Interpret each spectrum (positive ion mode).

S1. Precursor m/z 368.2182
peak 93.045 0.05 "C5H5N2+"
peak 95.061 0.21
peak 110.071 1.00 "C5H8N3+"
peak 111.057 0.05
peak 111.079 0.07
peak 139.053 0.07
peak 156.078 0.20
peak 233.200 0.18
peak 235.181 0.08 "C14H23N2O+"
peak 251.207 0.08
peak 260.210 0.15
peak 277.190 0.05
peak 278.223 0.41 "C16H28N3O+ loss of C2H2O4"
peak 304.200 0.06
peak 322.212 0.71 "C17H28N3O3+ loss of CH2O2"
peak 323.211 0.17
peak 324.227 0.16
peak 368.219 0.60 "precursor"
ID: Likely formula C18H29N3O5 ([M+H]+, ion C18H30N3O5+). tR 4.3 min.
Ranked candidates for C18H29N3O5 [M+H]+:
- O=C(O)CCCCCCCCCCC(=O)NC(Cc1cnc[nH]1)C(=O)O (in silico): 0.18
- not listed: 0.82

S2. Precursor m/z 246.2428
peak 88.077 0.10
peak 106.086 0.13
peak 184.206 0.04 "C12H26N+ loss of C2H6O2"
peak 202.220 0.05
peak 228.233 0.25 "C14H30NO+ loss of H2O"
peak 229.233 0.05
peak 246.243 1.00 "precursor"
ID: Ion formula C14H32NO2+; adduct and structure open. tR 5.0 min.

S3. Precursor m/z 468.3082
peak 86.098 0.03
peak 104.106 0.19 "C5H14NO+"
peak 125.000 0.06 "C2H6O4P+"
peak 184.073 1.00 "C5H15NO4P+"
peak 185.076 0.04
peak 258.106 0.03
peak 285.244 0.05 "C17H33O3+"
peak 450.301 0.04
peak 468.310 0.17 "precursor"
ID: lysophosphatidylcholine; LPC 14:0; C22H46NO7P; [M+H]+. tR 6.4 min.

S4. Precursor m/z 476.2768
peak 95.087 0.04
peak 98.985 0.04
peak 107.086 0.03
peak 121.101 0.05 "C9H13+"
peak 133.100 0.03
peak 135.116 0.04 "C10H15+"
peak 173.020 0.04 "C3H10O6P+"
peak 216.062 0.03
peak 261.221 0.06 "C18H29O+"
peak 304.263 0.19 "C20H34NO+"
peak 305.266 0.05
peak 335.257 1.00 "C21H35O3+"
peak 336.261 0.24
ID: [M+H]+ of LPE 18:3, C23H42NO7P (rule-based lipid annotation). tR 6.5 min.

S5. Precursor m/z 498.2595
peak 120.965 0.10
peak 125.000 0.07
peak 184.073 1.00
peak 185.076 0.30
peak 195.006 0.10
peak 311.258 0.14 "C19H35O3+"
peak 328.259 0.07
peak 335.256 0.28 "C19H36NaO3+"
peak 336.264 0.05
peak 359.257 0.23 "C21H36NaO3+"
peak 375.254 0.06
peak 437.199 0.12
peak 455.217 0.87 "C21H37NaO7P+ loss of C2H5N"
peak 456.222 0.17
peak 457.226 0.05
peak 471.184 0.11
peak 472.192 0.07
peak 498.259 0.08 "precursor"
ID: Ion formula C23H42NNaO7P+; adduct and structure open. Class: Glycerophospholipids. This ion alone may not settle the call. tR 6.5 min.

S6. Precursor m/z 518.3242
peak 86.097 0.04
peak 104.107 0.21 "C5H14NO+"
peak 124.999 0.08 "C2H6O4P+"
peak 184.073 1.00 "C5H15NO4P+"
peak 185.076 0.06
peak 500.314 0.04
peak 518.324 0.17 "precursor"
ID: Fragments are those of a lysophosphatidylcholine. Mass fits LPC 18:3, C26H48NO7P, as [M+H]+. tR 6.5 min.

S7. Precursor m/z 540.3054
peak 86.097 0.08 "C5H12N+"
peak 104.108 0.35 "C5H14NO+"
peak 124.999 0.04
peak 146.983 0.14
peak 184.073 0.83
peak 185.079 0.04
peak 335.187 0.03
peak 335.257 0.12
peak 471.187 0.03
peak 481.232 1.00 "C23H39NaO7P+ loss of C3H9N"
peak 482.233 0.30
peak 483.237 0.03
peak 524.311 0.04
peak 540.304 0.12 "precursor"
ID: [M+Na]+ of LPC 18:3, C26H48NO7P. tR 6.5 min.

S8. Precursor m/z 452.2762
peak 135.117 0.04
peak 155.012 0.04
peak 219.209 0.03
peak 237.218 0.04
peak 280.264 0.13 "C18H34NO+"
peak 311.257 1.00 "C19H35O3+"
peak 312.259 0.23
ID: LPE 16:1, C21H42NO7P, [M+H]+; lysophosphatidylethanolamine by its class-specific fragments. tR 6.5 min.

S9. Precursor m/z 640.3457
peak 122.060 0.11 "C7H8NO+"
peak 134.061 0.05 "C8H8NO+"
peak 140.070 0.14 "C7H10NO2+"
peak 152.070 0.20 "C8H10NO2+"
peak 170.081 0.05 "C8H12NO3+"
peak 188.091 0.46 "C8H14NO4+"
peak 206.102 0.12 "C8H16NO5+"
peak 220.037 0.12 "C7H11NO5P+"
peak 294.073 0.10 "C10H17NO7P+"
peak 337.273 1.00 "C21H37O3+"
peak 338.277 0.27
peak 538.293 0.15 "C28H45NO7P+"
peak 539.296 0.06
peak 556.303 0.47 "C28H47NO8P+ loss of CH8O4"
peak 557.306 0.14
peak 586.316 0.06 "C29H49NO9P+ loss of 3 H2O"
peak 604.325 0.09 "C29H51NO10P+ loss of 2 H2O"
peak 605.325 0.04
ID: Likely formula C29H54NO12P ([M+H]+, ion C29H55NO12P+). Class: Glycerophospholipids. tR 6.6 min.
Ranked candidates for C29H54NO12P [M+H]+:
- CCCCCC=CCC=CCCCCCCCC(=O)OCC(O)COP(=O)(O)OCCNCC1(O)OCC(O)C(O)C1O: 0.44
- CCCCCC=CCC=CCCCCCCCC(=O)OC(CO)COP(=O)(O)OCCNCC1(O)OCC(O)C(O)C1O: 0.27
- Hexosyl LPE 18:2, CCCCCC=CCC=CCCCCCCCC(=O)OC(CO)COP(=O)(O)OCCNC1OC(CO)C(O)C(O)C1O: 0.06
- not listed: 0.23

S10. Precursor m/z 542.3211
peak 86.097 0.04 "C5H12N+"
peak 104.107 0.30 "C5H14NO+"
peak 146.981 0.17 "C2H5NaO4P+"
peak 337.273 0.14 "C21H37O3+"
peak 473.197 0.05
peak 483.248 1.00 "C23H41NaO7P+ loss of C3H9N"
peak 484.251 0.24
peak 485.255 0.04
peak 502.329 0.05
peak 542.321 0.16
ID: Likely formula C26H50NO7P ([M+Na]+, ion C26H50NNaO7P+). tR 6.8 min.

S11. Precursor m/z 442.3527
peak 60.083 0.03
peak 85.029 0.46 "C4H5O2+"
peak 109.102 0.04
peak 144.102 0.15 "C7H14NO2+"
peak 145.050 0.14 "C6H9O4+"
peak 442.352 1.00 "precursor"
ID: Fragments are those of a acylcarnitine. Mass fits CAR 18:1;O, C25H47NO5, as [M+H]+. tR 6.9 min.

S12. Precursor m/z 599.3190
peak 155.010 0.13 "C3H8O5P+"
peak 261.035 0.03
peak 265.252 0.05 "C18H33O+"
peak 335.074 0.03
peak 339.289 1.00 "C21H39O3+"
peak 340.292 0.24
ID: Likely formula C27H51O12P ([M+H]+, ion C27H52O12P+). Class: Glycerophospholipids. tR 6.9 min.

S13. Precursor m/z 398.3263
peak 85.029 0.60 "C4H5O2+"
peak 86.032 0.05
peak 121.100 0.06
peak 144.102 0.16 "C7H14NO2+"
peak 339.251 0.08
peak 398.327 1.00 "precursor"
ID: acylcarnitine; CAR 16:1; C23H43NO4; [M+H]+. tR 7.0 min.

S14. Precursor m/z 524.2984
peak 88.040 0.05 "C3H6NO2+"
peak 98.985 0.06 "H4O4P+"
peak 106.050 0.03 "C3H8NO3+"
peak 155.010 0.13 "C3H8O5P+"
peak 173.020 0.12 "C3H10O6P+"
peak 265.252 0.06 "C18H33O+"
peak 339.289 1.00 "C21H39O3+"
peak 340.293 0.26
peak 341.295 0.03
peak 352.284 0.12 "C21H38NO3+"
peak 353.287 0.04
ID: Level 3: C24H46NO9P | [M+H]+ | LPS 18:1 or isomer. tR 7.0 min.

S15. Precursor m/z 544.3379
peak 86.098 0.08
peak 104.107 0.10 "C5H14NO+"
peak 135.117 0.04
peak 146.982 1.00 "C2H5NaO4P+"
peak 164.992 0.04 "C2H7NaO5P+"
peak 184.073 0.13
peak 212.052 0.04
peak 240.099 0.12
peak 339.289 0.86 "C21H39O3+"
peak 340.291 0.21
peak 361.274 0.04 "C23H37O3+"
peak 475.211 0.05
peak 485.263 0.80 "C23H43NaO7P+ loss of C3H9N"
peak 486.269 0.23
peak 487.270 0.04
peak 541.329 0.04
peak 541.829 0.03
peak 544.338 0.36
ID: Likely formula C26H52NO7P ([M+Na]+, ion C26H52NNaO7P+). tR 7.1 min.

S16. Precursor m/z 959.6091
peak 216.063 0.04 "C5H15NO6P+"
peak 308.294 0.05 "C20H38NO+"
peak 339.289 0.75 "C21H39O3+"
peak 340.292 0.17
peak 419.255 0.07
peak 462.298 0.21 "C23H45NO6P+"
peak 463.302 0.06
peak 480.309 1.00 "C23H47NO7P+"
peak 481.312 0.24
peak 482.314 0.04
ID: Ion formula C46H93N2O14P2+; adduct and structure open. tR 7.1 min.

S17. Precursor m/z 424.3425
peak 85.029 0.66 "C4H5O2+"
peak 86.031 0.05
peak 95.088 0.05
peak 97.102 0.03 "C7H13+"
peak 109.100 0.04
peak 121.101 0.02
peak 123.116 0.02
peak 133.101 0.02
peak 135.117 0.03 "C10H15+"
peak 144.102 0.17 "C7H14NO2+"
peak 147.115 0.03
peak 161.130 0.02
peak 163.149 0.02
peak 175.148 0.02
peak 245.228 0.05
peak 263.237 0.04 "C18H31O+"
peak 424.343 1.00 "precursor"
ID: CAR 18:2, C25H45NO4, [M+H]+; acylcarnitine by its class-specific fragments. tR 7.2 min.

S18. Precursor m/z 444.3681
peak 85.029 0.50 "C4H5O2+"
peak 103.040 0.06
peak 144.103 0.09 "C7H14NO2+"
peak 145.049 0.15 "C6H9O4+"
peak 367.287 0.05
peak 444.367 1.00 "precursor"
ID: CAR 18:0;O, C25H49NO5, [M+H]+; acylcarnitine by its class-specific fragments. tR 7.3 min.

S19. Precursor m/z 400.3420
peak 85.029 0.88 "C4H5O2+"
peak 86.033 0.04
peak 144.102 0.20 "C7H14NO2+"
peak 239.238 0.06 "C16H31O+"
peak 341.269 0.22 "C20H37O4+ loss of C3H9N"
peak 342.273 0.05
peak 400.342 1.00 "precursor"
ID: Ion formula C23H46NO4+; adduct and structure open. tR 7.4 min.

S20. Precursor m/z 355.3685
peak 72.082 0.04 "C4H10N+"
peak 284.295 0.07 "C18H38NO+ loss of C4H9N"
peak 338.343 1.00 "C22H44NO+ loss of NH3"
peak 339.343 0.19
peak 355.368 0.19 "precursor"
ID: Likely formula C22H46N2O ([M+H]+, ion C22H47N2O+). Class: Fatty Acyls. tR 7.6 min.
Ranked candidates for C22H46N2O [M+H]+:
- N-(2-aminoethyl)icosanamide, CCCCCCCCCCCCCCCCCCCC(=O)NCCN: 0.11
- 4-amino-N-octadecylbutanamide, CCCCCCCCCCCCCCCCCCNC(=O)CCCN: 0.08
- not listed: 0.81

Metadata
Source given for the study: food metagenome
Mass spectrometer: maXis
Food type: Worm
Method: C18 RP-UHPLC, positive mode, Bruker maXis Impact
Extract: ethanol
Setting: food
Material: wax worm (center piece)
Project: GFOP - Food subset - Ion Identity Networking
